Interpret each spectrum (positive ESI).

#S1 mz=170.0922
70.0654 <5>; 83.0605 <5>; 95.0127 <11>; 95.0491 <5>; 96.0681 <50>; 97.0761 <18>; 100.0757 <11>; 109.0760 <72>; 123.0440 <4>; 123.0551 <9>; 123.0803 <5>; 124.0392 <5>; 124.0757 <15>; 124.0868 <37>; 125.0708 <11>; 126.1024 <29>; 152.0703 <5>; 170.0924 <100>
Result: Ion C7H12N3O2+, likely [M+H]+ of C7H11N3O2; structure open. (p = 0.97). Eluted at 76 s.
Structure candidates for C7H11N3O2 [M+H]+, most likely first: 3-methylhistidine, Cn1cncc1CC(N)C(=O)O 0.44; 1-Methyl-L-histidine, Cn1cnc(CC(N)C(=O)O)c1 0.11; something else 0.45
Peak formulas, by exact mass: 70.0654: C4H8N+; 83.0605: C4H7N2+ loss of C3H5NO2; 95.0127: C5H3O2+ loss of C2H9N3; 95.0491: C6H7O+ loss of CH5N3O; 97.0761: C5H9N2+ loss of C2H3NO2; 100.0757: C5H10NO+ loss of C2H2N2O; 109.0760: C6H9N2+ loss of CH3NO2; 123.0551: C6H7N2O+ loss of CH5NO; 124.0392: C6H6NO2+ loss of CH6N2; 124.0868: C6H10N3+ loss of CH2O2; 125.0708: C6H9N2O+ loss of CH3NO; 126.1024: C6H12N3+ loss of CO2; 170.0924: precursor

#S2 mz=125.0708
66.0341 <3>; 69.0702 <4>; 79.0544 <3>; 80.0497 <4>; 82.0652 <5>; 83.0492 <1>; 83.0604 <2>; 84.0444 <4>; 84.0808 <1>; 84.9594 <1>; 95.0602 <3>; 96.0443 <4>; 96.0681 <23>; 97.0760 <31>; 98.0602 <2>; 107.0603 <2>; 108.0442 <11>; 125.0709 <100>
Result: Ion C6H9N2O+, likely [M+H]+ of C6H8N2O; structure open. (p = 0.83). Eluted at 92 s.
Peak formulas, by exact mass: 66.0341: C4H4N+ loss of C2H5NO; 69.0702: C5H9+ loss of CN2O; 80.0497: C5H6N+ loss of CH3NO; 82.0652: C5H8N+ loss of HNCO; 83.0492: C5H7O+ loss of CH2N2; 83.0604: C4H7N2+ loss of C2H2O; 84.0444: C4H6NO+ loss of C2H3N; 95.0602: C5H7N2+ loss of CH2O; 96.0443: C5H6NO+ loss of CH3N; 97.0760: C5H9N2+ loss of CO; 98.0602: C5H8NO+ loss of HCN; 107.0603: C6H7N2+ loss of H2O; 108.0442: C6H6NO+ loss of NH3; 125.0709: precursor

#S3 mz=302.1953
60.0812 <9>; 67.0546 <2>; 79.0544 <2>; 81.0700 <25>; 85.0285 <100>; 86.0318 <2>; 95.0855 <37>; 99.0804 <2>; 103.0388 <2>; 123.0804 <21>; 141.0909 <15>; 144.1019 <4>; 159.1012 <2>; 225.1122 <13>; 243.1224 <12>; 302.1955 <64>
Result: [M+H]+ of CAR 8:1;O, C15H27NO5 (rule-based lipid annotation). The places of the oxygens and of any double bond are not determined. Eluted at 101 s.
Peak formulas, by exact mass: 60.0812: C3H10N+; 81.0700: C6H9+; 85.0285: C4H5O2+; 95.0855: C7H11+; 123.0804: C8H11O+; 141.0909: C8H13O2+; 225.1122: C12H17O4+ loss of C3H11NO; 243.1224: C12H19O5+ loss of C3H9N; 302.1955: precursor

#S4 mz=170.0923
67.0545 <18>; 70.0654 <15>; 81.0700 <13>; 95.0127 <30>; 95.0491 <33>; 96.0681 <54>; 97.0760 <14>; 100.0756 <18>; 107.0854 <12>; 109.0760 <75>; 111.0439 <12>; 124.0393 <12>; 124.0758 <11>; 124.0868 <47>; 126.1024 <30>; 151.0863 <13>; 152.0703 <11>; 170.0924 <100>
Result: Ion C7H12N3O2+, likely [M+H]+ of C7H11N3O2; structure open. (p = 0.96). Eluted at 106 s.
Structure candidates for C7H11N3O2 [M+H]+, most likely first: 3-methylhistidine, Cn1cncc1CC(N)C(=O)O 0.43; 1-Methyl-L-histidine, Cn1cnc(CC(N)C(=O)O)c1 0.11; something else 0.46
Peak formulas, by exact mass: 67.0545: C5H7+; 70.0654: C4H8N+; 81.0700: C6H9+ loss of CH3N3O2; 95.0127: C5H3O2+ loss of C2H9N3; 95.0491: C6H7O+ loss of CH5N3O; 97.0760: C5H9N2+ loss of C2H3NO2; 100.0756: C5H10NO+ loss of C2H2N2O; 109.0760: C6H9N2+ loss of CH3NO2; 111.0439: C6H7O2+ loss of CH5N3; 124.0393: C6H6NO2+ loss of CH6N2; 124.0868: C6H10N3+ loss of CH2O2; 126.1024: C6H12N3+ loss of CO2; 170.0924: precursor

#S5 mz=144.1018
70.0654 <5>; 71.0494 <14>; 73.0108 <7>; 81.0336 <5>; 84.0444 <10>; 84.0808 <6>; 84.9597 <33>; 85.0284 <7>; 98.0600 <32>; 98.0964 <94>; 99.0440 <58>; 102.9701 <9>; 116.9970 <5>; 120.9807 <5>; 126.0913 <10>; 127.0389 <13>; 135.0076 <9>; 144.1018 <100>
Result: Ion formula C7H14NO2+; adduct and structure open. (p = 1.00). Eluted at 112 s.
Peak formulas, by exact mass: 70.0654: C4H8N+ loss of C3H6O2; 71.0494: C4H7O+ loss of C3H7NO; 81.0336: C5H5O+ loss of C2H9NO; 84.0444: C4H6NO+ loss of C3H8O; 84.0808: C5H10N+ loss of C2H4O2; 85.0284: C4H5O2+ loss of C3H9N; 98.0600: C5H8NO+ loss of C2H6O; 98.0964: C6H12N+ loss of CH2O2; 99.0440: C5H7O2+ loss of C2H7N; 126.0913: C7H12NO+ loss of H2O; 144.1018: precursor

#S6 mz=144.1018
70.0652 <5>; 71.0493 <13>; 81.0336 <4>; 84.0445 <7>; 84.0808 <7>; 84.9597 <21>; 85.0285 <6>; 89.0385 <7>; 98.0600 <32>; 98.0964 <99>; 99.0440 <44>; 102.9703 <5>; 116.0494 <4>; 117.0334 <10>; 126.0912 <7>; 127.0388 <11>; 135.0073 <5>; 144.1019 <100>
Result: Ion formula C7H14NO2+; adduct and structure open. May be an in-source fragment. (p = 1.00). Eluted at 143 s.
Peak formulas, by exact mass: 70.0652: C4H8N+ loss of C3H6O2; 71.0493: C4H7O+ loss of C3H7NO; 81.0336: C5H5O+ loss of C2H9NO; 84.0445: C4H6NO+ loss of C3H8O; 84.0808: C5H10N+ loss of C2H4O2; 85.0285: C4H5O2+ loss of C3H9N; 98.0600: C5H8NO+ loss of C2H6O; 98.0964: C6H12N+ loss of CH2O2; 99.0440: C5H7O2+ loss of C2H7N; 126.0912: C7H12NO+ loss of H2O; 144.1019: precursor

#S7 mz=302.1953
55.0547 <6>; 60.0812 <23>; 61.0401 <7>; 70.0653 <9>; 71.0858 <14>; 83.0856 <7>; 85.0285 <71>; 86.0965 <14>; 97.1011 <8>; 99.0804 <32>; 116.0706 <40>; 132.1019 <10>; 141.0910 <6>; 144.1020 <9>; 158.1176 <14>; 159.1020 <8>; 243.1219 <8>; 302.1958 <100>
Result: Level 3: CAR 8:1;O | C15H27NO5 | [M+H]+. Eluted at 177 s.
Peak formulas, by exact mass: 55.0547: C4H7+; 60.0812: C3H10N+; 70.0653: C4H8N+; 71.0858: C5H11+; 83.0856: C6H11+; 85.0285: C4H5O2+; 86.0965: C5H12N+; 97.1011: C7H13+; 99.0804: C6H11O+; 116.0706: C5H10NO2+; 132.1019: C6H14NO2+; 141.0910: C8H13O2+; 144.1020: C7H14NO2+; 158.1176: C8H16NO2+; 159.1020: C8H15O3+; 243.1219: C12H19O5+ loss of C3H9N; 302.1958: precursor

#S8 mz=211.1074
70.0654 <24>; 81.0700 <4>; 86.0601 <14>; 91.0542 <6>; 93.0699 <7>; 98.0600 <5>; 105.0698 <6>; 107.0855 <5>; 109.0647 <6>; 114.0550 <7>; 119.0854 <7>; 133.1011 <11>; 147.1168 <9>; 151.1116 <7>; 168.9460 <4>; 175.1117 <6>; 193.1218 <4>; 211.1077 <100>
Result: Ion C10H15N2O3+, likely [M+H]+ of C10H14N2O3; structure open. Likely class: Carboxylic acids and derivatives. (p = 0.96). Eluted at 184 s.
Structure candidates for C10H14N2O3 [M+H]+, most likely first: Cyclic-Pro-hyp, O=C1C2CC(O)CN2C(=O)C2CCCN12 0.43; something else 0.57
Peak formulas, by exact mass: 70.0654: C4H8N+; 81.0700: C6H9+; 86.0601: C4H8NO+; 91.0542: C7H7+; 93.0699: C7H9+; 98.0600: C5H8NO+; 105.0698: C8H9+; 107.0855: C8H11+; 109.0647: C7H9O+; 114.0550: C5H8NO2+ loss of C5H7NO; 119.0854: C9H11+ loss of CH4N2O3; 211.1077: precursor

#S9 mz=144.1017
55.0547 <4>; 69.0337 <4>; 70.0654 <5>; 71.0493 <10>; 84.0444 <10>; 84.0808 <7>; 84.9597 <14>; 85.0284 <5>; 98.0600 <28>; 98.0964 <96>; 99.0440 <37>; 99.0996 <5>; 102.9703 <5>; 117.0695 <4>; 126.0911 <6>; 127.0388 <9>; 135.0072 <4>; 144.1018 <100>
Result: Ion formula C7H14NO2+; adduct and structure open. (p = 1.00). Eluted at 187 s.
Peak formulas, by exact mass: 55.0547: C4H7+ loss of C3H7NO2; 69.0337: C4H5O+ loss of C3H9NO; 70.0654: C4H8N+ loss of C3H6O2; 71.0493: C4H7O+ loss of C3H7NO; 84.0444: C4H6NO+ loss of C3H8O; 84.0808: C5H10N+ loss of C2H4O2; 85.0284: C4H5O2+ loss of C3H9N; 98.0600: C5H8NO+ loss of C2H6O; 98.0964: C6H12N+ loss of CH2O2; 99.0440: C5H7O2+ loss of C2H7N; 126.0911: C7H12NO+ loss of H2O; 144.1018: precursor

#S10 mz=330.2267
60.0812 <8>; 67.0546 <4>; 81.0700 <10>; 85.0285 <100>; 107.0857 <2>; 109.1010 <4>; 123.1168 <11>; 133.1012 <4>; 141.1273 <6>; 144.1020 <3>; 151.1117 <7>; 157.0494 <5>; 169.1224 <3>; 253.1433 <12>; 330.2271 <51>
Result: [M+H]+ of CAR 10:1;O, C17H31NO5 (rule-based lipid annotation). Eluted at 200 s.
Peak formulas, by exact mass: 60.0812: C3H10N+; 67.0546: C5H7+; 81.0700: C6H9+; 85.0285: C4H5O2+; 123.1168: C9H15+; 141.1273: C9H17O+; 151.1117: C10H15O+; 157.0494: C7H9O4+; 253.1433: C14H21O4+ loss of C3H11NO; 330.2271: precursor

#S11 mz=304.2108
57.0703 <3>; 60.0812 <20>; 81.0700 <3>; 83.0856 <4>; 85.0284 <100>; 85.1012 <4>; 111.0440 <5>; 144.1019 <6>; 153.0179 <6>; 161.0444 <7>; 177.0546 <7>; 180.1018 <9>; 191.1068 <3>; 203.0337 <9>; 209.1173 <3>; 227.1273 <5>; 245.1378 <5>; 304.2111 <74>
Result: [M+H]+ of CAR 8:0;O, C15H29NO5 (rule-based lipid annotation). Eluted at 208 s.
Peak formulas, by exact mass: 60.0812: C3H10N+; 85.0284: C4H5O2+; 85.1012: C6H13+; 111.0440: C6H7O2+; 144.1019: C7H14NO2+; 161.0444: C6H9O5+; 227.1273: C12H19O4+ loss of C3H11NO; 245.1378: C12H21O5+ loss of C3H9N; 304.2111: precursor

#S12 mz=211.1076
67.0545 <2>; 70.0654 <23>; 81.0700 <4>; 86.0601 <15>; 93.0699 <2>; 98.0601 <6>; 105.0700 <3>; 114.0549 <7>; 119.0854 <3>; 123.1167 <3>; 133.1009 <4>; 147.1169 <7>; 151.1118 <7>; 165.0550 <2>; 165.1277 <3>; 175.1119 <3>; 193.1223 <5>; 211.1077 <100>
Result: Ion C10H15N2O3+, likely [M+H]+ of C10H14N2O3; structure open. Likely class: Carboxylic acids and derivatives. (p = 0.99). Eluted at 217 s.
Structure candidates for C10H14N2O3 [M+H]+, most likely first: Cyclic-Pro-hyp, O=C1C2CC(O)CN2C(=O)C2CCCN12 0.43; something else 0.57
Peak formulas, by exact mass: 67.0545: C5H7+; 70.0654: C4H8N+; 81.0700: C6H9+; 86.0601: C4H8NO+; 93.0699: C7H9+; 98.0601: C5H8NO+; 105.0700: C8H9+; 114.0549: C5H8NO2+ loss of C5H7NO; 119.0854: C9H11+ loss of CH4N2O3; 123.1167: C9H15+ loss of CN2O3; 165.0550: C9H9O3+ loss of CH6N2; 211.1077: precursor

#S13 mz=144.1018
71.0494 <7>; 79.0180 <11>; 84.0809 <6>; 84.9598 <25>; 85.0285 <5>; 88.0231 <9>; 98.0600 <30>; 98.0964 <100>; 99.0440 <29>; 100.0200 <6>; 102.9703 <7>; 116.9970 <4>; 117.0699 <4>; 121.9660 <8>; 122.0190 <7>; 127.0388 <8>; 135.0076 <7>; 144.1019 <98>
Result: Ion formula C7H14NO2+; adduct and structure open. (p = 1.00). Eluted at 236 s.
Peak formulas, by exact mass: 71.0494: C4H7O+ loss of C3H7NO; 79.0180: C5H3O+ loss of C2H11NO; 84.0809: C5H10N+ loss of C2H4O2; 85.0285: C4H5O2+ loss of C3H9N; 98.0600: C5H8NO+ loss of C2H6O; 98.0964: C6H12N+ loss of CH2O2; 99.0440: C5H7O2+ loss of C2H7N; 144.1019: precursor

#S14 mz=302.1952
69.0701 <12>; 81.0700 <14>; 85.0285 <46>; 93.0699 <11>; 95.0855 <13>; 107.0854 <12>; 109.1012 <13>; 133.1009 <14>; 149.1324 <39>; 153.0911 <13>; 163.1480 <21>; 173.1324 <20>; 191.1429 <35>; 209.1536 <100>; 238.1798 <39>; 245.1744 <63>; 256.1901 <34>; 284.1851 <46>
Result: Lipid: CAR 8:1;O (C15H27NO5, [M+H]+). Eluted at 261 s.
Peak formulas, by exact mass: 69.0701: C5H9+; 81.0700: C6H9+; 85.0285: C4H5O2+; 93.0699: C7H9+; 95.0855: C7H11+; 107.0854: C8H11+; 109.1012: C8H13+; 133.1009: C10H13+; 149.1324: C11H17+; 153.0911: C9H13O2+; 163.1480: C12H19+; 173.1324: C13H17+; 191.1429: C13H19O+; 209.1536: C13H21O2+ loss of C2H7NO3; 238.1798: C14H24NO2+ loss of CH2O2 + H2O; 245.1744: C13H25O4+ loss of C2H3NO; 256.1901: C14H26NO3+ loss of CH2O2; 284.1851: C15H26NO4+ loss of H2O

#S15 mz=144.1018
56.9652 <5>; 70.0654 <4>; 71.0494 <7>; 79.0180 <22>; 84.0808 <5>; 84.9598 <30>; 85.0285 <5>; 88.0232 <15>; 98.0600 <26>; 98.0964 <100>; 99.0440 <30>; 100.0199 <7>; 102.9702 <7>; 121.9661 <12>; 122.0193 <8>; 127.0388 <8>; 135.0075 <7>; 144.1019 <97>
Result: Ion formula C7H14NO2+; adduct and structure open. (p = 1.00). Eluted at 275 s.
Peak formulas, by exact mass: 70.0654: C4H8N+ loss of C3H6O2; 71.0494: C4H7O+ loss of C3H7NO; 79.0180: C5H3O+ loss of C2H11NO; 84.0808: C5H10N+ loss of C2H4O2; 85.0285: C4H5O2+ loss of C3H9N; 98.0600: C5H8NO+ loss of C2H6O; 98.0964: C6H12N+ loss of CH2O2; 99.0440: C5H7O2+ loss of C2H7N; 144.1019: precursor

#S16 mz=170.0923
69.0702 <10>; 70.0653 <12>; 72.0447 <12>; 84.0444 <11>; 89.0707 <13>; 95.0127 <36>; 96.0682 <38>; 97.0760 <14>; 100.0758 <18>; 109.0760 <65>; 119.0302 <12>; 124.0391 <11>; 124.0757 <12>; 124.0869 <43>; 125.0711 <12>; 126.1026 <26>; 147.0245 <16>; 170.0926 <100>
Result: Ion C7H12N3O2+, likely [M+H]+ of C7H11N3O2; structure open. (p = 0.95). Eluted at 279 s.
Structure candidates for C7H11N3O2 [M+H]+, most likely first: 3-methylhistidine, Cn1cncc1CC(N)C(=O)O 0.28; 1-Methyl-L-histidine, Cn1cnc(CC(N)C(=O)O)c1 0.11; something else 0.61
Peak formulas, by exact mass: 69.0702: C5H9+; 70.0653: C4H8N+; 72.0447: C3H6NO+ loss of C4H6N2O; 84.0444: C4H6NO+ loss of C3H6N2O; 89.0707: C3H9N2O+ loss of C4H3NO; 95.0127: C5H3O2+ loss of C2H9N3; 97.0760: C5H9N2+ loss of C2H3NO2; 100.0758: C5H10NO+ loss of C2H2N2O; 109.0760: C6H9N2+ loss of CH3NO2; 124.0391: C6H6NO2+ loss of CH6N2; 124.0869: C6H10N3+ loss of CH2O2; 125.0711: C6H9N2O+ loss of CH3NO; 126.1026: C6H12N3+ loss of CO2; 170.0926: precursor

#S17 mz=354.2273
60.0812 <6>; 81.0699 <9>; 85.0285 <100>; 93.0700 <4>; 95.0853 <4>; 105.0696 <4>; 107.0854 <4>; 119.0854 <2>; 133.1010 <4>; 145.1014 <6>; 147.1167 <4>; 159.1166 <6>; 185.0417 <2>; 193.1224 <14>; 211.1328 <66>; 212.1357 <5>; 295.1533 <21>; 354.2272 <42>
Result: CAR 12:3;O, C19H31NO5, [M+H]+; acylcarnitine by its class-specific fragments. Eluted at 283 s.
Peak formulas, by exact mass: 60.0812: C3H10N+; 81.0699: C6H9+; 85.0285: C4H5O2+; 93.0700: C7H9+; 95.0853: C7H11+; 133.1010: C10H13+; 145.1014: C11H13+; 147.1167: C11H15+; 159.1166: C12H15+; 193.1224: C12H17O2+; 211.1328: C12H19O3+; 295.1533: C16H23O5+ loss of C3H9N; 354.2272: precursor

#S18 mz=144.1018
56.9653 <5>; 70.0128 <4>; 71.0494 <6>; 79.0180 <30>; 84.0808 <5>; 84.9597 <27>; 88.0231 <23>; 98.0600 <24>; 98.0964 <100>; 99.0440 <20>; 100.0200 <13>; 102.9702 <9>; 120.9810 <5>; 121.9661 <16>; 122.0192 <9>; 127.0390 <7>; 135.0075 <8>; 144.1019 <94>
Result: Ion formula C7H14NO2+; adduct and structure open. (p = 0.95). Eluted at 308 s.
Peak formulas, by exact mass: 71.0494: C4H7O+ loss of C3H7NO; 79.0180: C5H3O+ loss of C2H11NO; 84.0808: C5H10N+ loss of C2H4O2; 98.0600: C5H8NO+ loss of C2H6O; 98.0964: C6H12N+ loss of CH2O2; 99.0440: C5H7O2+ loss of C2H7N; 144.1019: precursor

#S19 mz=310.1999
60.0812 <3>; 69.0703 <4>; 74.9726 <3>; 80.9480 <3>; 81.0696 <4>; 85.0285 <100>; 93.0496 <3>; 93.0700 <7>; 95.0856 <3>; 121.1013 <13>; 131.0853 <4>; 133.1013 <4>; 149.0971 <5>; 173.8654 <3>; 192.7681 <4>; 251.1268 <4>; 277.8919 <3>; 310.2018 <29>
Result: CAR 10:3, C17H27NO4, [M+H]+; acylcarnitine by its class-specific fragments. Eluted at 315 s.
Peak formulas, by exact mass: 81.0696: C6H9+; 85.0285: C4H5O2+; 93.0700: C7H9+; 121.1013: C9H13+; 310.2018: precursor

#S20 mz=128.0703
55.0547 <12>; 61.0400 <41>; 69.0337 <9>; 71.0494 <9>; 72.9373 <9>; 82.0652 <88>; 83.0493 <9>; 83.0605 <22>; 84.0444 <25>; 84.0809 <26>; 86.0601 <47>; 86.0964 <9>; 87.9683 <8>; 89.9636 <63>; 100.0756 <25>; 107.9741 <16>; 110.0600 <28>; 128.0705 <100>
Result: Ion formula C6H10NO2+; adduct and structure open. (p = 1.00). Eluted at 331 s.
Peak formulas, by exact mass: 55.0547: C4H7+ loss of C2H3NO2; 69.0337: C4H5O+ loss of C2H5NO; 71.0494: C4H7O+ loss of C2H3NO; 82.0652: C5H8N+ loss of CH2O2; 83.0493: C5H7O+ loss of CH3NO; 84.0444: C4H6NO+ loss of C2H4O; 84.0809: C5H10N+ loss of CO2; 86.0601: C4H8NO+ loss of C2H2O; 100.0756: C5H10NO+ loss of CO; 110.0600: C6H8NO+ loss of H2O; 128.0705: precursor

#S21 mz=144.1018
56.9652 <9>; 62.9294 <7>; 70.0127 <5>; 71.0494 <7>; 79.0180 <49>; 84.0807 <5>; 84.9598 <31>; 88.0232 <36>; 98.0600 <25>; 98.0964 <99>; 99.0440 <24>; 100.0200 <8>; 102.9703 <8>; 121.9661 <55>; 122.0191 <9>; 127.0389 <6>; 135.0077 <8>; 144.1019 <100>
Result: Ion formula C7H14NO2+; adduct and structure open. (p = 0.95). Eluted at 338 s.
Peak formulas, by exact mass: 71.0494: C4H7O+ loss of C3H7NO; 79.0180: C5H3O+ loss of C2H11NO; 84.0807: C5H10N+ loss of C2H4O2; 98.0600: C5H8NO+ loss of C2H6O; 98.0964: C6H12N+ loss of CH2O2; 99.0440: C5H7O2+ loss of C2H7N; 144.1019: precursor

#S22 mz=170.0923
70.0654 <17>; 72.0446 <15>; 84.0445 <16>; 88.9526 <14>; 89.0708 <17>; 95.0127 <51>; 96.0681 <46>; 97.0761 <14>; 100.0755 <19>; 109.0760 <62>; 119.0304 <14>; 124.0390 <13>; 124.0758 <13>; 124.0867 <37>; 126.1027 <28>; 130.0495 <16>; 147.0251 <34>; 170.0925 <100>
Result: Ion C7H12N3O2+, likely [M+H]+ of C7H11N3O2; structure open. (p = 0.95). Eluted at 348 s.
Structure candidates for C7H11N3O2 [M+H]+, most likely first: 3-methylhistidine, Cn1cncc1CC(N)C(=O)O 0.27; 1-Methyl-L-histidine, Cn1cnc(CC(N)C(=O)O)c1 0.11; something else 0.62
Peak formulas, by exact mass: 70.0654: C4H8N+; 72.0446: C3H6NO+ loss of C4H6N2O; 84.0445: C4H6NO+ loss of C3H6N2O; 89.0708: C3H9N2O+ loss of C4H3NO; 95.0127: C5H3O2+ loss of C2H9N3; 97.0761: C5H9N2+ loss of C2H3NO2; 100.0755: C5H10NO+ loss of C2H2N2O; 109.0760: C6H9N2+ loss of CH3NO2; 124.0390: C6H6NO2+ loss of CH6N2; 124.0867: C6H10N3+ loss of CH2O2; 126.1027: C6H12N3+ loss of CO2; 170.0925: precursor

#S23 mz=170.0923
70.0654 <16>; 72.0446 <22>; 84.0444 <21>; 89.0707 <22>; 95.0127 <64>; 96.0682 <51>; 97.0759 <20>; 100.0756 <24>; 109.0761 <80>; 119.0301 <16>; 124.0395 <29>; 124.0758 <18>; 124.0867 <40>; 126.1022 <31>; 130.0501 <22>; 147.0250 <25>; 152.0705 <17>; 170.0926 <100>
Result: Ion C7H12N3O2+, likely [M+H]+ of C7H11N3O2; structure open. (p = 0.95). Eluted at 380 s.
Structure candidates for C7H11N3O2 [M+H]+, most likely first: 3-methylhistidine, Cn1cncc1CC(N)C(=O)O 0.27; 1-Methyl-L-histidine, Cn1cnc(CC(N)C(=O)O)c1 0.11; something else 0.62
Peak formulas, by exact mass: 70.0654: C4H8N+; 72.0446: C3H6NO+ loss of C4H6N2O; 84.0444: C4H6NO+ loss of C3H6N2O; 89.0707: C3H9N2O+ loss of C4H3NO; 95.0127: C5H3O2+ loss of C2H9N3; 97.0759: C5H9N2+ loss of C2H3NO2; 100.0756: C5H10NO+ loss of C2H2N2O; 109.0761: C6H9N2+ loss of CH3NO2; 124.0395: C6H6NO2+ loss of CH6N2; 124.0867: C6H10N3+ loss of CH2O2; 126.1022: C6H12N3+ loss of CO2; 170.0926: precursor

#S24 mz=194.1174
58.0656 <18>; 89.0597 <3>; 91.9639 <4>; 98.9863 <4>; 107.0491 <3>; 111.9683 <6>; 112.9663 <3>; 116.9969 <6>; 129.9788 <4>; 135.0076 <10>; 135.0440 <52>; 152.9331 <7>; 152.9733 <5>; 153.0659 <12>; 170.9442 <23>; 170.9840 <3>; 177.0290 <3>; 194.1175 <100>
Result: Ion formula C11H16NO2+; adduct and structure open. (p = 0.96). Eluted at 403 s.
Peak formulas, by exact mass: 58.0656: C3H8N+; 107.0491: C7H7O+ loss of C4H9NO; 135.0440: C8H7O2+ loss of C3H9N; 194.1175: precursor

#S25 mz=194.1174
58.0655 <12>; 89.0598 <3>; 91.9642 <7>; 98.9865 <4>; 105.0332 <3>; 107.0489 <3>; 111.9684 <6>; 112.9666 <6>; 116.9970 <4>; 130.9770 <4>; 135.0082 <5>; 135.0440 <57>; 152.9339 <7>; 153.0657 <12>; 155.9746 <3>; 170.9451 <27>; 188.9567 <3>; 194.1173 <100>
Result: Ion formula C11H16NO2+; adduct and structure open. (p = 0.96). Eluted at 434 s.
Peak formulas, by exact mass: 58.0655: C3H8N+; 105.0332: C7H5O+ loss of C4H11NO; 107.0489: C7H7O+ loss of C4H9NO; 135.0440: C8H7O2+ loss of C3H9N; 194.1173: precursor

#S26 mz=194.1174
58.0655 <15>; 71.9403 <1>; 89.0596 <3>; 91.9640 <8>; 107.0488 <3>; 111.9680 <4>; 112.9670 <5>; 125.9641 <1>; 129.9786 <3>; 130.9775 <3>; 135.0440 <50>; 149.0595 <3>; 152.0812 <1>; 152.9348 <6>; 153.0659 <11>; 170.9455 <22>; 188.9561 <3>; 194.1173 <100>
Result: Ion formula C11H16NO2+; adduct and structure open. (p = 0.96). Eluted at 464 s.
Peak formulas, by exact mass: 58.0655: C3H8N+; 107.0488: C7H7O+ loss of C4H9NO; 135.0440: C8H7O2+ loss of C3H9N; 149.0595: C9H9O2+ loss of C2H7N; 194.1173: precursor

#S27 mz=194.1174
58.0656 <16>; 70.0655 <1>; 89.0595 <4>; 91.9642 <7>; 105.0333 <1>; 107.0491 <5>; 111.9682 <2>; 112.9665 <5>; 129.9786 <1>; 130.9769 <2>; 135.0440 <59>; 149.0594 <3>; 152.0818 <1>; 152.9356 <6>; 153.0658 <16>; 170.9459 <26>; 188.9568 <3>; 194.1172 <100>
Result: Ion formula C11H16NO2+; adduct and structure open. (p = 0.96). Eluted at 494 s.
Peak formulas, by exact mass: 58.0656: C3H8N+; 107.0491: C7H7O+ loss of C4H9NO; 135.0440: C8H7O2+ loss of C3H9N; 149.0594: C9H9O2+ loss of C2H7N; 194.1172: precursor

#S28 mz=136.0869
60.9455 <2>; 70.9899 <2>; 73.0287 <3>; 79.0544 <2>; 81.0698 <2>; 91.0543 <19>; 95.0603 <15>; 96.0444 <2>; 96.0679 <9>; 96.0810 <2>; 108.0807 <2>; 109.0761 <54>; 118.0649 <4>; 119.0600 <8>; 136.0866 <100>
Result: Ion formula C7H10N3+; adduct and structure open. (p = 1.00). Eluted at 504 s.
Peak formulas, by exact mass: 79.0544: C6H7+ loss of CH3N3; 81.0698: C6H9+ loss of CHN3; 95.0603: C5H7N2+ loss of C2H3N; 96.0810: C6H10N+ loss of CN2; 109.0761: C6H9N2+ loss of HCN; 119.0600: C7H7N2+ loss of NH3; 136.0866: precursor

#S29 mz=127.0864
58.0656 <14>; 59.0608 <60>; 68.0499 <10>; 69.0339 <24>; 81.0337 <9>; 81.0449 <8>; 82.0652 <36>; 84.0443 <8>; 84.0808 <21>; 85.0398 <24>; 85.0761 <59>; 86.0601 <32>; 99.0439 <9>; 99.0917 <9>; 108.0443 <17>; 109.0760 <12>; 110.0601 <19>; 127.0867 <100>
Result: Ion formula C6H11N2O+; adduct and structure open. (p = 0.99). Eluted at 518 s.
Peak formulas, by exact mass: 58.0656: C3H8N+ loss of C3H3NO; 59.0608: C2H7N2+ loss of C4H4O; 68.0499: C4H6N+ loss of C2H5NO; 69.0339: C4H5O+ loss of C2H6N2; 81.0337: C5H5O+ loss of CH6N2; 81.0449: C4H5N2+ loss of C2H6O; 82.0652: C5H8N+ loss of CH3NO; 84.0443: C4H6NO+ loss of C2H5N; 84.0808: C5H10N+ loss of HNCO; 85.0398: C3H5N2O+ loss of C3H6; 85.0761: C4H9N2+ loss of C2H2O; 86.0601: C4H8NO+ loss of C2H3N; 99.0917: C5H11N2+ loss of CO; 109.0760: C6H9N2+ loss of H2O; 110.0601: C6H8NO+ loss of NH3; 127.0867: precursor

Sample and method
Source: Homo sapiens
Instrument: Q Exactive
Study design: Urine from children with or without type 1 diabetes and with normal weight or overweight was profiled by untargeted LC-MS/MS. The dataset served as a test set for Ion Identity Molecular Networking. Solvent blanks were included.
Method: C18 RP-UHPLC, positive mode, Q Exactive
Material: urine
Project: IIN - Seed Urine Data
MassIVE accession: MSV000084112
